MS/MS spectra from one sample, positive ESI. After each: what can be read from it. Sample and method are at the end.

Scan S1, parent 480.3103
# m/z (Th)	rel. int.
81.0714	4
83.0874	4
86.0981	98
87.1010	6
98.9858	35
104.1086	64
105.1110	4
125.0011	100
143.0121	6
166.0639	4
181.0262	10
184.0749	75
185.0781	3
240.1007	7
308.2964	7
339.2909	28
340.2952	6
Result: Ion formula C23H47NO7P+; adduct and structure open. Class: Glycerophospholipids. tR 209 s.
Annotated peaks: 86.0981: C5H12N+; 98.9858: H4O4P+; 104.1086: C5H14NO+; 125.0011: C2H6O4P+; 143.0121: C2H8O5P+; 181.0262: C5H10O5P+; 184.0749: C5H15NO4P+; 240.1007: C8H19NO5P+; 308.2964: C20H38NO+; 339.2909: C21H39O3+

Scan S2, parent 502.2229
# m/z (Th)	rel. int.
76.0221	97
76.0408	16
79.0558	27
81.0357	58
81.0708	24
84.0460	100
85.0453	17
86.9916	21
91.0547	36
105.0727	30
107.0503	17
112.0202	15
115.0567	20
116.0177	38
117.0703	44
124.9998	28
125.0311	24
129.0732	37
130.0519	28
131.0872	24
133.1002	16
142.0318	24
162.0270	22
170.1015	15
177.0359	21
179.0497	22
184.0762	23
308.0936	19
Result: Ion formula C22H36N3O8S+; adduct and structure open. Class: Carboxylic acids and derivatives. tR 148 s.
Annotated peaks: 76.0221: C2H6NS+; 76.0408: C2H6NO2+; 79.0558: C6H7+; 81.0357: C5H5O+; 81.0708: C6H9+; 84.0460: C4H6NO+; 86.9916: C3H3OS+; 91.0547: C7H7+; 107.0503: C7H7O+; 115.0567: C9H7+; 116.0177: C4H6NOS+; 117.0703: C9H9+; 124.9998: C4HN2O3+; 129.0732: C7H13S+; 130.0519: C5H8NO3+; 131.0872: C10H11+; 133.1002: C5H13N2O2+; 170.1015: C9H16NS+

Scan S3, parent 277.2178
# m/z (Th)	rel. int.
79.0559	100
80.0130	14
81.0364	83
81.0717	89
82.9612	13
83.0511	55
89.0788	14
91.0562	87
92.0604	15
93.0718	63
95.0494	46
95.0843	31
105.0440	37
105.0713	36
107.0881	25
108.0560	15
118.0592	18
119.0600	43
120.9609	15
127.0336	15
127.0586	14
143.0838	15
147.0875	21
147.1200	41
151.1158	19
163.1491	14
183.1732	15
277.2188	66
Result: Ion formula C18H29O2+; adduct and structure open. tR 217 s.
Annotated peaks: 79.0559: C6H7+; 81.0717: C6H9+; 83.0511: C5H7O+; 91.0562: C7H7+; 93.0718: C7H9+; 95.0494: C6H7O+; 105.0713: C8H9+; 107.0881: C8H11+; 147.1200: C11H15+; 163.1491: C12H19+; 277.2188: C18H29O2+ precursor

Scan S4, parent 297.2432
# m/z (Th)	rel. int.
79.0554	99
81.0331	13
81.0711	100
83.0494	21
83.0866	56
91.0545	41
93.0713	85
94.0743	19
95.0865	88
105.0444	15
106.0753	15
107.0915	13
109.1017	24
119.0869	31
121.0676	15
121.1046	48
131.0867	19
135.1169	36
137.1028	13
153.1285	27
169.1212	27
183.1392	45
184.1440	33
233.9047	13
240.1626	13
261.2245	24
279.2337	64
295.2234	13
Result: Ion formula C18H33O3+; adduct and structure open. tR 223 s.
Annotated peaks: 79.0554: C6H7+; 81.0331: C5H5O+; 81.0711: C6H9+; 83.0494: C5H7O+; 83.0866: C6H11+; 91.0545: C7H7+; 93.0713: C7H9+; 95.0865: C7H11+; 109.1017: C8H13+; 119.0869: C9H11+; 121.0676: C8H9O+; 131.0867: C10H11+; 135.1169: C10H15+; 153.1285: C10H17O+; 183.1392: C11H19O2+; 261.2245: C18H29O+ loss of 2 H2O; 279.2337: C18H31O2+ loss of H2O

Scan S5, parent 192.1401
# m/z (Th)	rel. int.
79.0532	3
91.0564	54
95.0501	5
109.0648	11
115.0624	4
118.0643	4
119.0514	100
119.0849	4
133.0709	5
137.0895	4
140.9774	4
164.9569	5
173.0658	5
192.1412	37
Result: Ion formula C12H18NO+; adduct and structure open. Class: Benzene and substituted derivatives. tR 172 s.
Annotated peaks: 91.0564: C7H7+; 95.0501: C6H7O+ loss of C6H11N; 109.0648: C7H9O+ loss of C5H9N; 119.0514: C8H7O+ loss of C4H11N; 192.1412: C12H18NO+ precursor

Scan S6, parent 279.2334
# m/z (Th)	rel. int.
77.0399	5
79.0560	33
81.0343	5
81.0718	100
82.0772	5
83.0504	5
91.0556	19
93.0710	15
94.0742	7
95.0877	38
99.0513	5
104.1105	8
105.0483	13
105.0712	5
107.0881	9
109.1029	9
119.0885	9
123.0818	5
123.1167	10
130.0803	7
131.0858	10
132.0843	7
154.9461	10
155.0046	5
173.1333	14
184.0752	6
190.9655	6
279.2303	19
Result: Ion formula C18H31O2+; adduct and structure open. tR 210 s.
Annotated peaks: 77.0399: C6H5+; 79.0560: C6H7+; 81.0343: C5H5O+; 81.0718: C6H9+; 83.0504: C5H7O+; 91.0556: C7H7+; 93.0710: C7H9+; 95.0877: C7H11+; 105.0712: C8H9+; 107.0881: C8H11+; 109.1029: C8H13+; 119.0885: C9H11+; 123.0818: C8H11O+; 123.1167: C9H15+; 131.0858: C10H11+

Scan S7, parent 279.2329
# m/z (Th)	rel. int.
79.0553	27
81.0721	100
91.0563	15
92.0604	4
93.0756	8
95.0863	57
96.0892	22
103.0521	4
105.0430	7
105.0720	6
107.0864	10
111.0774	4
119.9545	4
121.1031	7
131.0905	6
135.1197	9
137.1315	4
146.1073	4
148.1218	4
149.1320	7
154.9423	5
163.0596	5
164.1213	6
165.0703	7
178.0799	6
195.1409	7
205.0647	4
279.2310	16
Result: Ion formula C18H31O2+; adduct and structure open. tR 211 s.
Annotated peaks: 79.0553: C6H7+; 81.0721: C6H9+; 91.0563: C7H7+; 95.0863: C7H11+; 105.0720: C8H9+; 107.0864: C8H11+; 121.1031: C9H13+; 135.1197: C10H15+; 195.1409: C12H19O2+ loss of C6H12

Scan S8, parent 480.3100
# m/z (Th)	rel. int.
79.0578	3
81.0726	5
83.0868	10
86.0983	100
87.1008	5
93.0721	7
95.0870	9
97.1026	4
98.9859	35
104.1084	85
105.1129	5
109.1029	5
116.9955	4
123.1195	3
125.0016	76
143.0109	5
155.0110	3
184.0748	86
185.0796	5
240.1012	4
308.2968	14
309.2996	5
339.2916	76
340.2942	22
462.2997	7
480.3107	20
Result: Ion formula C23H47NO7P+; adduct and structure open. tR 208 s.
Annotated peaks: 83.0868: C6H11+; 86.0983: C5H12N+; 93.0721: C7H9+; 95.0870: C7H11+; 98.9859: H4O4P+; 104.1084: C5H14NO+; 109.1029: C8H13+; 125.0016: C2H6O4P+; 143.0109: C2H8O5P+; 184.0748: C5H15NO4P+; 240.1012: C8H19NO5P+; 308.2968: C20H38NO+; 339.2916: C21H39O3+; 462.2997: C23H45NO6P+ loss of H2O; 480.3107: C23H47NO7P+ precursor

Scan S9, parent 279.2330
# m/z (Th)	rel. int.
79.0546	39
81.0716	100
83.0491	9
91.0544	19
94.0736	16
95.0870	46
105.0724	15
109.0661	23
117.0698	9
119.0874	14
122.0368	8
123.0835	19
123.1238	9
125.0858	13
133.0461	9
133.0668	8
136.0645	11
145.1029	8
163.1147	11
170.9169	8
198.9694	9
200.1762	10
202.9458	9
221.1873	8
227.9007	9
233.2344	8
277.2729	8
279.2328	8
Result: Ion formula C18H31O2+; adduct and structure open. tR 203 s.
Annotated peaks: 79.0546: C6H7+; 81.0716: C6H9+; 83.0491: C5H7O+; 91.0544: C7H7+; 95.0870: C7H11+; 105.0724: C8H9+; 109.0661: C7H9O+; 117.0698: C9H9+; 119.0874: C9H11+; 123.0835: C8H11O+; 133.0668: C9H9O+; 145.1029: C11H13+; 163.1147: C11H15O+; 279.2328: C18H31O2+ precursor

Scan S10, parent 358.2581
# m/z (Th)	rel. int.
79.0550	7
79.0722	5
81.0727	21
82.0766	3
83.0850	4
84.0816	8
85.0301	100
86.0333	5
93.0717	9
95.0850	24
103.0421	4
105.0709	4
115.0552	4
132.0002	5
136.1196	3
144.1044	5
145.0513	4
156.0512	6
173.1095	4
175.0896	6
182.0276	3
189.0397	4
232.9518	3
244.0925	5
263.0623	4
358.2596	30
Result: Ion formula C19H36NO5+; adduct and structure open. tR 161 s.
Annotated peaks: 79.0550: C6H7+; 83.0850: C6H11+; 84.0816: C5H10N+; 85.0301: C4H5O2+; 93.0717: C7H9+; 95.0850: C7H11+; 144.1044: C7H14NO2+; 145.0513: C6H9O4+; 358.2596: C19H36NO5+ precursor

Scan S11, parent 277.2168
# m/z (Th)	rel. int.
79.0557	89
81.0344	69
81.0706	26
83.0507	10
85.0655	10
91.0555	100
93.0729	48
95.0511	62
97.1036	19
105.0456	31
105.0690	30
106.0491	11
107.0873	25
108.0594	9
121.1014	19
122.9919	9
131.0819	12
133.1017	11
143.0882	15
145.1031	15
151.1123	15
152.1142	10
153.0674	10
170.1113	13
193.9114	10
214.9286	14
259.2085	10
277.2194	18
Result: Ion formula C18H29O2+; adduct and structure open. tR 215 s.
Annotated peaks: 79.0557: C6H7+; 81.0344: C5H5O+; 81.0706: C6H9+; 83.0507: C5H7O+; 85.0655: C5H9O+; 91.0555: C7H7+; 95.0511: C6H7O+; 97.1036: C7H13+; 105.0690: C8H9+; 107.0873: C8H11+; 121.1014: C9H13+; 133.1017: C10H13+; 143.0882: C11H11+; 145.1031: C11H13+; 151.1123: C10H15O+; 259.2085: C18H27O+ loss of H2O; 277.2194: C18H29O2+ precursor

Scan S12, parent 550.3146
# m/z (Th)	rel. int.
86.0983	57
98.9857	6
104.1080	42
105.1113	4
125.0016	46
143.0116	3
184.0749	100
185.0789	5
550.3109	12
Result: Ion formula C26H49NO9P+; adduct and structure open. Class: Glycerophospholipids. tR 169 s.
Annotated peaks: 86.0983: C5H12N+; 98.9857: H4O4P+; 104.1080: C5H14NO+; 125.0016: C2H6O4P+; 184.0749: C5H15NO4P+

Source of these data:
Organism or sample type: Mus musculus
Instrument: maXis
Study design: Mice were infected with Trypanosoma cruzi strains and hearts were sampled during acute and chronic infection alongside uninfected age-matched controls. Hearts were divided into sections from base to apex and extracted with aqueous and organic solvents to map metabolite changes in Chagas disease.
Health: uninfected control
Material: heart tissue
Title: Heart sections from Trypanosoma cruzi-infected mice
